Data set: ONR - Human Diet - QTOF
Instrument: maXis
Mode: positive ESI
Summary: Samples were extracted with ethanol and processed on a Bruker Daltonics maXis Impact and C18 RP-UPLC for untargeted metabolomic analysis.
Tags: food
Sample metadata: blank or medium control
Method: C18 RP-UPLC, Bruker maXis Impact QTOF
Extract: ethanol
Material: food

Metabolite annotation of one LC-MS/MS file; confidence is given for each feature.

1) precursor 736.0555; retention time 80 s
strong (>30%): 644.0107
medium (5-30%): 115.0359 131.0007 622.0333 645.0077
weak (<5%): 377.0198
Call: Formula only (level 4): C29H14FN7O16, [M+H]+.

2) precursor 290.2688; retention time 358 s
strong (>30%): 242.2472 [C15H32NO+ loss of CH4O2] 290.2697 [C16H36NO3+ (precursor)]
medium (5-30%): 88.0762 [C4H10NO+] 118.0861 [C5H12NO2+] 243.2519 272.2573
weak (<5%): 74.0600 [C3H8NO+] 81.0700 [C6H9+]
Call: Ion C16H36NO3+, likely [M+H]+ of C16H35NO3; structure open. Estimated probability 0.81.
Possible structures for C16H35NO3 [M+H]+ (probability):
- 0.46 N,N-bis(2-hydroxyethyl)dodecan-1-amine oxide, CCCCCCCCCCCC[N+]([O-])(CCO)CCO
- 0.54 other

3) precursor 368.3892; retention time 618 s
strong (>30%): 368.3892 [C24H50NO+ (precursor)]
medium (5-30%): 200.2012 [C12H26NO+]
weak (<5%): 71.0862 [C5H11+] 133.0251 228.2267 284.2959 [C18H38NO+ loss of C6H12]
Call: Ion C24H50NO+, likely [M+H]+ of C24H49NO; structure open. Estimated probability 0.75.
Possible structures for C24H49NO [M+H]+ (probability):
- 0.42 N-dodecyldodecanamide, CCCCCCCCCCCCNC(=O)CCCCCCCCCCC
- 0.13 N-decyltetradecanamide, CCCCCCCCCCCCCC(=O)NCCCCCCCCCC
- 0.45 other

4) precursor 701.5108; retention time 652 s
strong (>30%): 601.5190 [C39H69O4+ loss of H5O4P] 603.5338 [C39H71O4+ loss of H3PO4] 604.5361 605.5511 [C39H73O4+ loss of HO4P]
medium (5-30%): 107.0865 [C8H11+] 109.1021 [C8H13+] 120.9700 121.1011 [C9H13+] 123.1164 [C9H15+] 125.1318 [C9H17+] 135.1181 155.0110 [C3H8O5P+] 193.0846 247.2487 263.2365 [C18H31O+] 265.2515 313.2765 337.2691 339.2955 341.2982 573.4960 577.5191 [C37H69O4+] 578.5231 600.4982 602.5201 698.4879 698.9895 699.4905
Call: Ion C39H74O8P+, likely [M+H]+ of C39H73O8P; structure open. Likely class: Glycerophospholipids. Estimated probability 0.95.

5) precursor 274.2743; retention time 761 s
strong (>30%): 274.2732 [C16H36NO2+ (precursor)]
medium (5-30%): 88.0753 [C4H10NO+] 106.0870 [C4H12NO2+] 133.9312 212.2394 230.1423 254.2495 256.2626 [C16H34NO+ loss of H2O]
weak (<5%): 100.0748 [C5H10NO+] 135.9251
Call: Ion C16H36NO2+, likely [M+H]+ of C16H35NO2; structure open. Estimated probability 0.98.
Possible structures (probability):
- 0.49 Lauryldiethanolamine, CCCCCCCCCCCCN(CCO)CCO as [M+H]+
- 0.04 Palmitic acid, CCCCCCCCCCCCCCCC(=O)O as [M+NH4]+
- 0.47 other

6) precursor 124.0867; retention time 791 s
strong (>30%): 83.0608 [C4H7N2+ loss of C2H3N] 124.0869 [C6H10N3+ (precursor)]
medium (5-30%): 64.9271 80.0494 [C5H6N+ loss of CH4N2] 106.0642 107.0597 [C6H7N2+ loss of NH3] 121.0886 122.0975
weak (<5%): 62.9300 95.0625 110.0834
Call: Ion formula C6H10N3+; adduct and structure open. Likely class: Diazines. Estimated probability 1.00.
